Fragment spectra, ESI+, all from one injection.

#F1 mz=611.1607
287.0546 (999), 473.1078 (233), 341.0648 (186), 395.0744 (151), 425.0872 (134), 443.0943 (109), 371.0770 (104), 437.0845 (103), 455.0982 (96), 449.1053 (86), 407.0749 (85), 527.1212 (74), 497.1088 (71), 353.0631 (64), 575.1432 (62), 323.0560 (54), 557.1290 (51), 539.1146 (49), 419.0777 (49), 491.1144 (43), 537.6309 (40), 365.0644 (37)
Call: Composition C27H31O16+; not identified further. Confidence 1.00. RT 2.0 min.
Fragment ions: 287.0546 C15H11O6+ | 323.0560 C18H11O6+ | 341.0648 C18H13O7+ | 371.0770 C19H15O8+ | 473.1078 C23H21O11+ | 497.1088 C25H21O11+ | 557.1290 C27H25O13+

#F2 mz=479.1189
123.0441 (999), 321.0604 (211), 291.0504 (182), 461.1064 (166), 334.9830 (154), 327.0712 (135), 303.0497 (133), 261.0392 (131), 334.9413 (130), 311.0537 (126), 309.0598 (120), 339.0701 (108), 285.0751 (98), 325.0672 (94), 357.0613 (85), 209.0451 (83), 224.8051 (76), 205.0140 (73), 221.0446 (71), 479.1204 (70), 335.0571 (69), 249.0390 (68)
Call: Composition C22H23O12+; not identified further. Confidence 0.99. RT 2.0 min.
Fragment ions: 123.0441 C7H7O2+ | 209.0451 C10H9O5+ | 221.0446 C11H9O5+ | 249.0390 C12H9O6+ | 261.0392 C13H9O6+ | 285.0751 C16H13O5+ | 291.0504 C14H11O7+ | 303.0497 C15H11O7+ | 309.0598 C14H13O8+ | 321.0604 C15H13O8+ | 327.0712 C14H15O9+ | 339.0701 C15H15O9+ | 357.0613 C18H13O8+ | 479.1204 precursor

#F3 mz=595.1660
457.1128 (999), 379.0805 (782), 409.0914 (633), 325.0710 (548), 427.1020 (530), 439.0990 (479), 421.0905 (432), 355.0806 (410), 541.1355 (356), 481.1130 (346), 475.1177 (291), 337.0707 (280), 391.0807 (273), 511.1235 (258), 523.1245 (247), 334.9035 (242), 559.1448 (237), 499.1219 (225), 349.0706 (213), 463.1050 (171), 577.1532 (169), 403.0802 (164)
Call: [M+H]+, C27H30O15, c12oc(-c3ccc(O)cc3)cc(=O)c1c(O)c(C1OC(CO)C(O)C(O)C1O)c(O)c2C1OC(CO)C(O)C(O)C1O, Vicenin 2 [level 2] The spectrum does not separate it from 5,7-dihydroxy-3-(4-hydroxyphenyl)-6,8-bis[3,4,5-trihydroxy-6-(hydroxymethyl)oxan-2-yl]chromen-4-one (O=c1c(-c2ccc(O)cc2)coc2c(C3OC(CO)C(O)C(O)C3O)c(O)c(C3OC(CO)C(O)C(O)C3O)c(O)c12). Class: Phenylpropanoids and polyketides / Flavonoids. RT 3.4 min.
Fragment ions: 325.0710 C18H13O6+ | 337.0707 C19H13O6+ | 355.0806 C19H15O7+ | 427.1020 C22H19O9+ | 457.1128 C23H21O10+ | 481.1130 C25H21O10+ | 511.1235 C26H23O11+ | 523.1245 C27H23O11+ | 541.1355 C27H25O12+ | 559.1448 C27H27O13+

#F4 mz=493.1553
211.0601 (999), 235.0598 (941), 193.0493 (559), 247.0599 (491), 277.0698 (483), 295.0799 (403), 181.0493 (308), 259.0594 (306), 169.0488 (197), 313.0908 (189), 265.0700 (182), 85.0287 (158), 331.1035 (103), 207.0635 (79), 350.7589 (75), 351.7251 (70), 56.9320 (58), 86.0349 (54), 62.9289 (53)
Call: C20H29O14+; most likely C20H28O14 as [M+H]+. No structure assigned. Likely class: Organooxygen compounds. Confidence 0.99. RT 3.3 min.
Possible structures for C20H28O14 [M+H]+ (probability): 5% CC(=O)c1c(O)cc(O)c(C2OC(CO)C(O)C(O)C2O)c1OC1OC(CO)C(O)C(O)C1O (in silico) | 4% CC(=O)c1c(O)cc(OC2OC(CO)C(O)C(O)C2O)c(C2OC(CO)C(O)C(O)C2O)c1O (in silico) | 3% CC(=O)c1c(OC2OC(CO)C(O)C(O)C2O)cc(O)c(C2OC(CO)C(O)C(O)C2O)c1O | 88% none of these
Fragment ions: 85.0287 C4H5O2+ | 169.0488 C8H9O4+ | 181.0493 C9H9O4+ | 193.0493 C10H9O4+ | 211.0601 C10H11O5+ | 235.0598 C12H11O5+ | 247.0599 C13H11O5+ | 259.0594 C14H11O5+ | 265.0700 C13H13O6+

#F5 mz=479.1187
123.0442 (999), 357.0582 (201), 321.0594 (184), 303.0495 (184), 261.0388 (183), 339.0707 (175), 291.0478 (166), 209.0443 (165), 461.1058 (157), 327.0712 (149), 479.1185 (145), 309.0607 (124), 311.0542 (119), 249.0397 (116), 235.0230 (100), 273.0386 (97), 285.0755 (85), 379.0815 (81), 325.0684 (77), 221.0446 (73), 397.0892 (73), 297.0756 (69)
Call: Composition C22H23O12+; not identified further. Confidence 0.99. RT 2.0 min.
Fragment ions: 123.0442 C7H7O2+ | 209.0443 C10H9O5+ | 221.0446 C11H9O5+ | 235.0230 C11H7O6+ | 249.0397 C12H9O6+ | 261.0388 C13H9O6+ | 273.0386 C14H9O6+ | 285.0755 C16H13O5+ | 297.0756 C17H13O5+ | 303.0495 C15H11O7+ | 309.0607 C14H13O8+ | 311.0542 C17H11O6+ | 327.0712 C14H15O9+ | 339.0707 C15H15O9+ | 379.0815 C21H15O7+ | 479.1185 precursor

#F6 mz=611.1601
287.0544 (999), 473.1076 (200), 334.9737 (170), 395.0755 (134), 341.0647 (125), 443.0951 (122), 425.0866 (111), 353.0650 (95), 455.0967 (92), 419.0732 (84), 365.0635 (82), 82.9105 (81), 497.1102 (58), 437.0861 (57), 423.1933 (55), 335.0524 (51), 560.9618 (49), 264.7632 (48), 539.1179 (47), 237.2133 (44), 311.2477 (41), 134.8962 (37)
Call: Composition C27H31O16+; not identified further. Confidence 1.00. RT 2.0 min.
Fragment ions: 287.0544 C15H11O6+ | 334.9737 C6H7O16+ | 341.0647 C18H13O7+ | 353.0650 C19H13O7+ | 473.1076 C23H21O11+ | 539.1179 C27H23O12+

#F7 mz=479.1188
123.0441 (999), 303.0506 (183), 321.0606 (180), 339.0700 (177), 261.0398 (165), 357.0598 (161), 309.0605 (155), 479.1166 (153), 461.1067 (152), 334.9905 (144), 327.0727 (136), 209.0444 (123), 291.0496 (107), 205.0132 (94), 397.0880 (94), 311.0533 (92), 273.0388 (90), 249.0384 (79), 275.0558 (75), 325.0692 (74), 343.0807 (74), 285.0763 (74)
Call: Composition C22H23O12+; not identified further. Confidence 0.99. RT 2.0 min.
Fragment ions: 123.0441 C7H7O2+ | 209.0444 C10H9O5+ | 249.0384 C12H9O6+ | 261.0398 C13H9O6+ | 273.0388 C14H9O6+ | 275.0558 C14H11O6+ | 285.0763 C16H13O5+ | 291.0496 C14H11O7+ | 303.0506 C15H11O7+ | 309.0605 C14H13O8+ | 321.0606 C15H13O8+ | 343.0807 C18H15O7+ | 357.0598 C18H13O8+ | 461.1067 C22H21O11+ | 479.1166 precursor

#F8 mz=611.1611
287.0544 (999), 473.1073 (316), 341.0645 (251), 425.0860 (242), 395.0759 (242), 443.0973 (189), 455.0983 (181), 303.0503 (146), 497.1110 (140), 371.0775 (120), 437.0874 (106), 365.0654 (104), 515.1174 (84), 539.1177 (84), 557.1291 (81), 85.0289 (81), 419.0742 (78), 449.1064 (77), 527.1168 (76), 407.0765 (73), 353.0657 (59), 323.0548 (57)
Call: Composition C27H31O16+; not identified further. Confidence 1.00. RT 1.9 min.
Fragment ions: 85.0289 C4H5O2+ | 287.0544 C15H11O6+ | 303.0503 C15H11O7+ | 323.0548 C18H11O6+ | 341.0645 C18H13O7+ | 353.0657 C19H13O7+ | 443.0973 C22H19O10+ | 473.1073 C23H21O11+ | 515.1174 C25H23O12+ | 527.1168 C26H23O12+ | 539.1177 C27H23O12+ | 557.1291 C27H25O13+

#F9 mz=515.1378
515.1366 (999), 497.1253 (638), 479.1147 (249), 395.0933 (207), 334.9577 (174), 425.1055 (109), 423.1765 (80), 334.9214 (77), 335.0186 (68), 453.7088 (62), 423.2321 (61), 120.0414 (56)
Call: C20H28NaO14+; most likely C20H28O14 as [M+Na]+. No structure assigned. Likely class: Organooxygen compounds. Confidence 0.92. RT 3.3 min.
Possible structures for C20H28O14 [M+Na]+ (probability): 30% CC(=O)c1c(O)c(C2OC(CO)C(O)C(O)C2O)c(O)c(C2OC(CO)C(O)C(O)C2O)c1O | 70% none of these
Fragment ions: 425.1055 C17H22NaO11+ | 497.1253 C20H26NaO13+ | 515.1366 precursor

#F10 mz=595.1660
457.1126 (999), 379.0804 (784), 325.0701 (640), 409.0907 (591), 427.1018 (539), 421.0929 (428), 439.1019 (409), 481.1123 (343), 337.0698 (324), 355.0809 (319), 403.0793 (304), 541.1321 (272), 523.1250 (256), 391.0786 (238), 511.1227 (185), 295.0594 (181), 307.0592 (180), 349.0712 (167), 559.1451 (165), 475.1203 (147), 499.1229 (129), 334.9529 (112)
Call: Putatively Vicenin 2 (C27H30O15, [M+H]+): O=c1cc(-c2ccc(O)cc2)oc2c(C3OC(CO)C(O)C(O)C3O)c(O)c(C3OC(CO)C(O)C(O)C3O)c(O)c12. (Phenylpropanoids and polyketides > Flavonoids). RT 3.5 min.
Fragment ions: 295.0594 C17H11O5+ | 307.0592 C18H11O5+ | 325.0701 C18H13O6+ | 337.0698 C19H13O6+ | 355.0809 C19H15O7+ | 427.1018 C22H19O9+ | 457.1126 C23H21O10+ | 481.1123 C25H21O10+ | 499.1229 C25H23O11+ | 511.1227 C26H23O11+ | 523.1250 C27H23O11+ | 559.1451 C27H27O13+

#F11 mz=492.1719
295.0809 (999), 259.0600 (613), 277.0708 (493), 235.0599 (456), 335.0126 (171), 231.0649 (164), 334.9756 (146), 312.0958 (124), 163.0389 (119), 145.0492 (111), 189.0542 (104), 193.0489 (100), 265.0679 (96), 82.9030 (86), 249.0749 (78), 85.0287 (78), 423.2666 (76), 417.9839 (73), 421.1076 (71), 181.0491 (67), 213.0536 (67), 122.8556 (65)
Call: C20H30NO13+; most likely C20H26O13 as [M+NH4]+. No structure assigned. Confidence 0.95. RT 1.9 min.
Fragment ions: 85.0287 C4H5O2+ | 145.0492 C6H9O4+ | 163.0389 C9H7O3+ | 181.0491 C9H9O4+ | 189.0542 C11H9O3+ | 193.0489 C10H9O4+ | 231.0649 C13H11O4+ | 235.0599 C12H11O5+ | 249.0749 C13H13O5+ | 259.0600 C14H11O5+ | 295.0809 C14H15O7+ | 335.0126 C10H9NO12+•

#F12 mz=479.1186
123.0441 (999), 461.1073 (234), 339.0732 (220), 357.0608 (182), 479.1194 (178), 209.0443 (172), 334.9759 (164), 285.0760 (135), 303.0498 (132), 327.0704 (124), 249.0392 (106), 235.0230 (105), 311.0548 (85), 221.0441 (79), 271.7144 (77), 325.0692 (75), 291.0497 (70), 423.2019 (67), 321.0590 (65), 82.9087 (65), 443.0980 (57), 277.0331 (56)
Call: Composition C22H23O12+; not identified further. Confidence 0.99. RT 2.6 min.
Fragment ions: 123.0441 C7H7O2+ | 209.0443 C10H9O5+ | 221.0441 C11H9O5+ | 235.0230 C11H7O6+ | 249.0392 C12H9O6+ | 285.0760 C16H13O5+ | 291.0497 C14H11O7+ | 303.0498 C15H11O7+ | 311.0548 C17H11O6+ | 327.0704 C14H15O9+ | 357.0608 C18H13O8+ | 443.0980 C22H19O10+ | 461.1073 C22H21O11+ | 479.1194 precursor

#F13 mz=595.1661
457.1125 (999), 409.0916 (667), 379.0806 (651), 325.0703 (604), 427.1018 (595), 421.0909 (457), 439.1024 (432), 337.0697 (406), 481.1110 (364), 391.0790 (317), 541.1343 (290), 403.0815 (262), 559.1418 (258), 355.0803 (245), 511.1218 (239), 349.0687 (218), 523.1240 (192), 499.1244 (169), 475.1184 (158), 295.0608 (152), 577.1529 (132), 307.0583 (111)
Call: Vicenin 2, C27H30O15, [M+H]+, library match (level 2). SMILES O=c1cc(-c2ccc(O)cc2)oc2c(C3OC(CO)C(O)C(O)C3O)c(O)c(C3OC(CO)C(O)C(O)C3O)c(O)c12. Class: Phenylpropanoids and polyketides > Flavonoids. RT 3.5 min.
Fragment ions: 295.0608 C17H11O5+ | 325.0703 C18H13O6+ | 337.0697 C19H13O6+ | 355.0803 C19H15O7+ | 427.1018 C22H19O9+ | 457.1125 C23H21O10+ | 499.1244 C25H23O11+ | 523.1240 C27H23O11+ | 541.1343 C27H25O12+

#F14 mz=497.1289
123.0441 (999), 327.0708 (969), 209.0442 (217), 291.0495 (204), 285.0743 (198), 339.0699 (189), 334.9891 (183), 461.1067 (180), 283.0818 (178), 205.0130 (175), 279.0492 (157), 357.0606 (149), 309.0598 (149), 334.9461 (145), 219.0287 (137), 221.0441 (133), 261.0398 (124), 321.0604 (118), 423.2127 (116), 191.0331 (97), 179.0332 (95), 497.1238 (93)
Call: C22H25O13+; most likely C22H24O13 as [M+H]+. No structure assigned. Confidence 0.95. RT 2.6 min.
Fragment ions: 123.0441 C7H7O2+ | 179.0332 C9H7O4+ | 191.0331 C10H7O4+ | 209.0442 C10H9O5+ | 219.0287 C11H7O5+ | 221.0441 C11H9O5+ | 261.0398 C13H9O6+ | 279.0492 C13H11O7+ | 283.0818 C13H15O7+ | 291.0495 C14H11O7+ | 309.0598 C14H13O8+ | 321.0604 C15H13O8+ | 327.0708 C14H15O9+ | 334.9891 C10H7O13+ | 461.1067 C22H21O11+ | 497.1238 precursor

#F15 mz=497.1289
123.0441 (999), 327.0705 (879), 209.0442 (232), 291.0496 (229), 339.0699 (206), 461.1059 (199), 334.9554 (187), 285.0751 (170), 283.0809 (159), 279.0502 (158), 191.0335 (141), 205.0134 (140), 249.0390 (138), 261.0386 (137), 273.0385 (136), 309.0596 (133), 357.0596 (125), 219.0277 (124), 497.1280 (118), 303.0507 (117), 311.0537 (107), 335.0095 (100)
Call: C22H25O13+; most likely C22H24O13 as [M+H]+. No structure assigned. Confidence 0.95. RT 2.7 min.
Fragment ions: 123.0441 C7H7O2+ | 191.0335 C10H7O4+ | 209.0442 C10H9O5+ | 249.0390 C12H9O6+ | 261.0386 C13H9O6+ | 273.0385 C14H9O6+ | 279.0502 C13H11O7+ | 283.0809 C13H15O7+ | 285.0751 C16H13O5+ | 291.0496 C14H11O7+ | 303.0507 C15H11O7+ | 309.0596 C14H13O8+ | 327.0705 C14H15O9+ | 497.1280 precursor

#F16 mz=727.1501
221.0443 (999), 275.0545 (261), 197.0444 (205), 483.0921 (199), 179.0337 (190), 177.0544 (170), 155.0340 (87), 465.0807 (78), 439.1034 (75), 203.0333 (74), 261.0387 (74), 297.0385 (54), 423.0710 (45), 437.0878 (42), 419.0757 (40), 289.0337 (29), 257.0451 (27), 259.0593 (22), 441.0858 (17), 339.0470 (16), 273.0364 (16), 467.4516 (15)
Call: C34H31O18+; most likely C34H30O18 as [M+H]+. No structure assigned. Confidence 0.84. RT 2.3 min.
Fragment ions: 155.0340 C7H7O4+ | 177.0544 C10H9O3+ | 179.0337 C9H7O4+ | 197.0444 C9H9O5+ | 203.0333 C11H7O4+ | 221.0443 C11H9O5+ | 261.0387 C13H9O6+ | 275.0545 C14H11O6+ | 297.0385 C16H9O6+ | 423.0710 C22H15O9+ | 437.0878 C23H17O9+ | 439.1034 C23H19O9+ | 465.0807 C24H17O10+ | 483.0921 C24H19O11+

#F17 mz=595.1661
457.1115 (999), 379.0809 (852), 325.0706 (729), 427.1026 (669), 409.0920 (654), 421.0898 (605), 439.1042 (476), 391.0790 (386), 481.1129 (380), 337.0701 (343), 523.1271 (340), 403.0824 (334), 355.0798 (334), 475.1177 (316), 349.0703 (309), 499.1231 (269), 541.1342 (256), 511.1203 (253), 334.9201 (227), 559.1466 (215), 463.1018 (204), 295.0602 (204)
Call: Neutral formula C27H30O15 ([M+H]+); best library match Vicenin 2, SMILES O=c1cc(-c2ccc(O)cc2)oc2c(C3OC(CO)C(O)C(O)C3O)c(O)c(C3OC(CO)C(O)C(O)C3O)c(O)c12. (Phenylpropanoids and polyketides > Flavonoids). RT 3.4 min.
Fragment ions: 295.0602 C17H11O5+ | 325.0706 C18H13O6+ | 337.0701 C19H13O6+ | 427.1026 C22H19O9+ | 457.1115 C23H21O10+ | 463.1018 C25H19O9+ | 481.1129 C25H21O10+ | 499.1231 C25H23O11+ | 541.1342 C27H25O12+

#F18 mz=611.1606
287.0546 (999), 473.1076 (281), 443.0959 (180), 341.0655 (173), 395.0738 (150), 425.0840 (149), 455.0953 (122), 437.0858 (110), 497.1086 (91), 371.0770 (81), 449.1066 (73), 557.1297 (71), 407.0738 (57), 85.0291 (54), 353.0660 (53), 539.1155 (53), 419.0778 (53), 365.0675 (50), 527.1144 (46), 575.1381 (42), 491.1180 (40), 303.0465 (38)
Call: Composition C27H31O16+; not identified further. Confidence 1.00. RT 2.0 min.
Fragment ions: 85.0291 C4H5O2+ | 287.0546 C15H11O6+ | 341.0655 C18H13O7+ | 353.0660 C19H13O7+ | 371.0770 C19H15O8+ | 449.1066 C21H21O11+ | 473.1076 C23H21O11+ | 491.1180 C23H23O12+ | 497.1086 C25H21O11+ | 557.1297 C27H25O13+ | 575.1381 C27H27O14+

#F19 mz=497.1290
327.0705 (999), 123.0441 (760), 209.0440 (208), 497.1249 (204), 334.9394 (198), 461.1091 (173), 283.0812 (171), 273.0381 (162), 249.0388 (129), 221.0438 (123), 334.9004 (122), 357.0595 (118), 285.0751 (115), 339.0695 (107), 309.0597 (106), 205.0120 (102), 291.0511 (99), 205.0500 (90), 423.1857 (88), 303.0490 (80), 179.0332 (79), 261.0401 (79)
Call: C22H25O13+; most likely C22H24O13 as [M+H]+. No structure assigned. Confidence 0.93. RT 2.7 min.
Fragment ions: 123.0441 C7H7O2+ | 179.0332 C9H7O4+ | 205.0500 C11H9O4+ | 209.0440 C10H9O5+ | 221.0438 C11H9O5+ | 249.0388 C12H9O6+ | 261.0401 C13H9O6+ | 283.0812 C13H15O7+ | 285.0751 C16H13O5+ | 303.0490 C15H11O7+ | 309.0597 C14H13O8+ | 327.0705 C14H15O9+ | 461.1091 C22H21O11+ | 497.1249 precursor

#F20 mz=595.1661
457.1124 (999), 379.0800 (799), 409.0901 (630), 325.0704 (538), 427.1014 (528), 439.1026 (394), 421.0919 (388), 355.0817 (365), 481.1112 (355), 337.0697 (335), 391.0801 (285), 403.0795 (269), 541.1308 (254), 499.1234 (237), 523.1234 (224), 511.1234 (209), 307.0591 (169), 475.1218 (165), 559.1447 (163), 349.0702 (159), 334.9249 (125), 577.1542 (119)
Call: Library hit: Vicenin 2; C27H30O15; [M+H]+; O=c1cc(-c2ccc(O)cc2)oc2c(C3OC(CO)C(O)C(O)C3O)c(O)c(C3OC(CO)C(O)C(O)C3O)c(O)c12. Could also be 5,7-dihydroxy-3-(4-hydroxyphenyl)-6,8-bis[3,4,5-trihydroxy-6-(hydroxymethyl)oxan-2-yl]chromen-4-one (O=c1c(-c2ccc(O)cc2)coc2c(C3OC(CO)C(O)C(O)C3O)c(O)c(C3OC(CO)C(O)C(O)C3O)c(O)c12). Class: Flavonoids. RT 3.4 min.
Fragment ions: 307.0591 C18H11O5+ | 325.0704 C18H13O6+ | 337.0697 C19H13O6+ | 355.0817 C19H15O7+ | 427.1014 C22H19O9+ | 457.1124 C23H21O10+ | 499.1234 C25H23O11+ | 511.1234 C26H23O11+ | 523.1234 C27H23O11+ | 559.1447 C27H27O13+

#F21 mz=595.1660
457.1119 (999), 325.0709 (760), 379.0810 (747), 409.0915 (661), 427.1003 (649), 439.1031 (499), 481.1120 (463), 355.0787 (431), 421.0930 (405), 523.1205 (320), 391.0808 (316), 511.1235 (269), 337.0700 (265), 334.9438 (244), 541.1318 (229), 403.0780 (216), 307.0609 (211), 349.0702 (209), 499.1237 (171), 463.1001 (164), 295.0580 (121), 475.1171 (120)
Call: C27H30O15, seen as [M+H]+. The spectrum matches Vicenin 2, O=c1cc(-c2ccc(O)cc2)oc2c(C3OC(CO)C(O)C(O)C3O)c(O)c(C3OC(CO)C(O)C(O)C3O)c(O)c12 (MSI level 2). The spectrum does not separate it from 5,7-dihydroxy-3-(4-hydroxyphenyl)-6,8-bis[3,4,5-trihydroxy-6-(hydroxymethyl)oxan-2-yl]chromen-4-one (O=c1c(-c2ccc(O)cc2)coc2c(C3OC(CO)C(O)C(O)C3O)c(O)c(C3OC(CO)C(O)C(O)C3O)c(O)c12). Belongs to Phenylpropanoids and polyketides / Flavonoids. RT 3.4 min.
Fragment ions: 307.0609 C18H11O5+ | 325.0709 C18H13O6+ | 337.0700 C19H13O6+ | 457.1119 C23H21O10+ | 481.1120 C25H21O10+ | 499.1237 C25H23O11+ | 511.1235 C26H23O11+

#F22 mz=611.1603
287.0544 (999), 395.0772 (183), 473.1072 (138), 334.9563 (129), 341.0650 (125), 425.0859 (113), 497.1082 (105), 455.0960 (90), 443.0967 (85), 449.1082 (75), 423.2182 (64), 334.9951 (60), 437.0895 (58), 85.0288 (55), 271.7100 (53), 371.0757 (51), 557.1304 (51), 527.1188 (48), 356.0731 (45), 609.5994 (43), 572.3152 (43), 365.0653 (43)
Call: Composition C27H31O16+; not identified further. Confidence 1.00. RT 2.0 min.
Fragment ions: 85.0288 C4H5O2+ | 287.0544 C15H11O6+ | 341.0650 C18H13O7+ | 371.0757 C19H15O8+ | 443.0967 C22H19O10+ | 449.1082 C21H21O11+ | 473.1072 C23H21O11+ | 497.1082 C25H21O11+ | 527.1188 C26H23O12+ | 557.1304 C27H25O13+

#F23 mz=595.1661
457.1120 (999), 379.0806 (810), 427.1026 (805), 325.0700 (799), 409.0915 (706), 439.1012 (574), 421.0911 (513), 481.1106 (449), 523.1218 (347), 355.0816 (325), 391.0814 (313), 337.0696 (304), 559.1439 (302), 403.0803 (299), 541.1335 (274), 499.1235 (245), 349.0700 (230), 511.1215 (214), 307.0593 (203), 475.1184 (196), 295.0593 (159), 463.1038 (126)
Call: Vicenin 2, C27H30O15, [M+H]+, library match (level 2). SMILES O=c1cc(-c2ccc(O)cc2)oc2c(C3OC(CO)C(O)C(O)C3O)c(O)c(C3OC(CO)C(O)C(O)C3O)c(O)c12. Compound class: Flavonoids. RT 3.5 min.
Fragment ions: 295.0593 C17H11O5+ | 307.0593 C18H11O5+ | 325.0700 C18H13O6+ | 337.0696 C19H13O6+ | 355.0816 C19H15O7+ | 427.1026 C22H19O9+ | 457.1120 C23H21O10+ | 499.1235 C25H23O11+ | 541.1335 C27H25O12+ | 559.1439 C27H27O13+

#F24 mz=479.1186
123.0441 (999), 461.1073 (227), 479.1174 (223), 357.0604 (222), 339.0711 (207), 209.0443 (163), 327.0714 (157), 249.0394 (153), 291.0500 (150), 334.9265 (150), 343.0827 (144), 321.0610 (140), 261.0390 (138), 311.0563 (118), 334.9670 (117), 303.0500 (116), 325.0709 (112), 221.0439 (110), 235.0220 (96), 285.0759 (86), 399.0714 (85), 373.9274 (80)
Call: Composition C22H23O12+; not identified further. Confidence 0.99. RT 2.7 min.
Fragment ions: 123.0441 C7H7O2+ | 209.0443 C10H9O5+ | 221.0439 C11H9O5+ | 249.0394 C12H9O6+ | 261.0390 C13H9O6+ | 285.0759 C16H13O5+ | 291.0500 C14H11O7+ | 303.0500 C15H11O7+ | 321.0610 C15H13O8+ | 325.0709 C18H13O6+ | 327.0714 C14H15O9+ | 339.0711 C15H15O9+ | 357.0604 C18H13O8+ | 399.0714 C20H15O9+ | 461.1073 C22H21O11+ | 479.1174 precursor

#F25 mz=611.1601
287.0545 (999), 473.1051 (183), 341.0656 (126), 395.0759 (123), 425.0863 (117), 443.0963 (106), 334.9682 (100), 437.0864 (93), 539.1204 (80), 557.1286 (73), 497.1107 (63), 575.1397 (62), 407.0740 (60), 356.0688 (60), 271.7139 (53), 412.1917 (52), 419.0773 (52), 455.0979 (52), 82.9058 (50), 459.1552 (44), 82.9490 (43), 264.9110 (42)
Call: Composition C27H31O16+; not identified further. Confidence 1.00. RT 2.0 min.
Fragment ions: 287.0545 C15H11O6+ | 341.0656 C18H13O7+ | 443.0963 C22H19O10+ | 557.1286 C27H25O13+ | 575.1397 C27H27O14+

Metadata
Species: Dryopteris
Mass spectrometer: Orbitrap Fusion
Material: leaf
Setting: botanical garden, adult live plants
Dataset: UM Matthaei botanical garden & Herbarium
